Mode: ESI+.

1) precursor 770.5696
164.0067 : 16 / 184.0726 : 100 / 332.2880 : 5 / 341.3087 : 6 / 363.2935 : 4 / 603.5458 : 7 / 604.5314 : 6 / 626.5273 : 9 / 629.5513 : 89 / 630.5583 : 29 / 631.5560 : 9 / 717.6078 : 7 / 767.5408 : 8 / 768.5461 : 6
Ion formula C43H81NO8P+; adduct and structure open. Likely class: Glycerophospholipids. RT = 602 s.
Peak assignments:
  m/z 630.5583 C37H77NO4P+
  m/z 629.5513 C41H73O4+
  m/z 626.5273 C37H73NO4P+
  m/z 604.5314 C38H70NO4+
  m/z 603.5458 C36H76O4P+

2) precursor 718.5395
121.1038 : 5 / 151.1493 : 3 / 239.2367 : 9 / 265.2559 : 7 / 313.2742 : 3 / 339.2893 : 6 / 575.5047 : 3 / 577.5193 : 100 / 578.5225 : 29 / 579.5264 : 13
Lipid: PE 34:1 (C39H76NO8P, [M+H]+). RT = 478 s.
Peak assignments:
  m/z 577.5193 C37H69O4+
  m/z 339.2893 C21H39O3+
  m/z 239.2367 C16H31O+

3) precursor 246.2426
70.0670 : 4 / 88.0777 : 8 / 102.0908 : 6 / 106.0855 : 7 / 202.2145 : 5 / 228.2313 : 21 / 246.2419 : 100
Ion formula C14H32NO2+; adduct and structure open. RT = 302 s.
Candidates, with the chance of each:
  2-[decyl(2-hydroxyethyl)amino]ethanol, CCCCCCCCCCN(CCO)CCO as [M+H]+, p=0.43
  Myristic acid, CCCCCCCCCCCCCC(=O)O as [M+NH4]+, p=0.12
  not listed, p=0.45
Peak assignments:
  m/z 246.2419 C14H32NO2+ precursor
  m/z 228.2313 C14H30NO+ (loss of H2O)
  m/z 106.0855 C4H12NO2+
  m/z 102.0908 C5H12NO+

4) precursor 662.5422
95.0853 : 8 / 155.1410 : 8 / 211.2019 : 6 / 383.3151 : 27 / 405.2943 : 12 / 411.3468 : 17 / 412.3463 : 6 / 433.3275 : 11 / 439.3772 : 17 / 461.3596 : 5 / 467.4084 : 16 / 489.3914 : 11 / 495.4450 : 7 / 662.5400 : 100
Unassigned. RT = 645 s

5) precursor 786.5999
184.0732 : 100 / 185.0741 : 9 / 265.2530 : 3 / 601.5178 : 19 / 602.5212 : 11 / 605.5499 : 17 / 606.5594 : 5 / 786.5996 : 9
Ion formula C44H85NO8P+; adduct and structure open. RT = 515 s.
Peak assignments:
  m/z 786.5996 C44H85NO8P+ precursor
  m/z 605.5499 C39H73O4+
  m/z 601.5178 C39H69O4+

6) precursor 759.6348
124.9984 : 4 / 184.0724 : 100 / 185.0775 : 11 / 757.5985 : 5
Level 3: SM 38:1;O2 | C43H87N2O6P | [M+H]+. RT = 641 s

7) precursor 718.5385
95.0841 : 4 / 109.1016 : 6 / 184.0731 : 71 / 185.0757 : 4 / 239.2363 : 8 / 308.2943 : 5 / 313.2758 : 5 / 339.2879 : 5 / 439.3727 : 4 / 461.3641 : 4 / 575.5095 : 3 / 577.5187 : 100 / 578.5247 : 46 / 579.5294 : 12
Ion formula C39H77NO8P+; adduct and structure open. RT = 544 s.
Peak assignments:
  m/z 577.5187 C37H69O4+
  m/z 339.2879 C21H39O3+
  m/z 308.2943 C20H38NO+
  m/z 239.2363 C16H31O+
  m/z 109.1016 C8H13+

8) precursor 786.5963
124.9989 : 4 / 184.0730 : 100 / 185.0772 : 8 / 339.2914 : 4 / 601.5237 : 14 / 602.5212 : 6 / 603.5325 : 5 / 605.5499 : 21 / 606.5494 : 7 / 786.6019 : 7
Ion formula C44H85NO8P+; adduct and structure open. Likely class: Glycerophospholipids. RT = 480 s.
Peak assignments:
  m/z 786.6019 C44H85NO8P+ precursor
  m/z 605.5499 C39H73O4+
  m/z 603.5325 C39H71O4+
  m/z 601.5237 C42H67NO+•

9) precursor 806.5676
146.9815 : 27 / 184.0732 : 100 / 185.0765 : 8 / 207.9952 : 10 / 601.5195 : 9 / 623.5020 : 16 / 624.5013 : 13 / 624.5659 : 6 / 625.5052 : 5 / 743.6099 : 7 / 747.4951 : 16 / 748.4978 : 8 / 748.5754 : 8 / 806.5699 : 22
C46H81NO8P+; most likely C46H80NO8P as [M+H]+. No structure assigned. RT = 591 s.
Peak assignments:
  m/z 806.5699 C46H81NO8P+ precursor
  m/z 747.4951 C43H72O8P+ (loss of C3H9N)
  m/z 624.5013 C40H66NO4+
  m/z 601.5195 C39H69O4+

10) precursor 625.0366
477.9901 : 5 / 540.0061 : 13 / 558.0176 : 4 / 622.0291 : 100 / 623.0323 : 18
No confident match or formula. RT = 314 s

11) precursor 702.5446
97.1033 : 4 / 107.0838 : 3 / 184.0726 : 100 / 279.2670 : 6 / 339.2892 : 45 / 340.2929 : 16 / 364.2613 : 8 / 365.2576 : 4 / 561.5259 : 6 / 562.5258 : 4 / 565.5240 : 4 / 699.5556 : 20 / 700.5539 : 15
Ion formula C39H77NO7P+; adduct and structure open. RT = 596 s.
Peak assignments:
  m/z 561.5259 C37H69O3+
  m/z 364.2613 C18H39NO4P+
  m/z 339.2892 C21H39O3+
  m/z 279.2670 C19H35O+

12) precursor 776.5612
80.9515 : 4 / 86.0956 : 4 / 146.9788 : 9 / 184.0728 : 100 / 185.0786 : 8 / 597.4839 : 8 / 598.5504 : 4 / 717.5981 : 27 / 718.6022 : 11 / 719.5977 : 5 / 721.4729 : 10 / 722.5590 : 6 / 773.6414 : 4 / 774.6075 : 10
Ion formula probably C45H79NO7P+. RT = 608 s.
Peak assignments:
  m/z 597.4839 C32H70O7P+
  m/z 86.0956 C5H12N+

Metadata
Instrument: maXis
Method: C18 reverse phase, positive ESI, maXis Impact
Run type: blank
Study: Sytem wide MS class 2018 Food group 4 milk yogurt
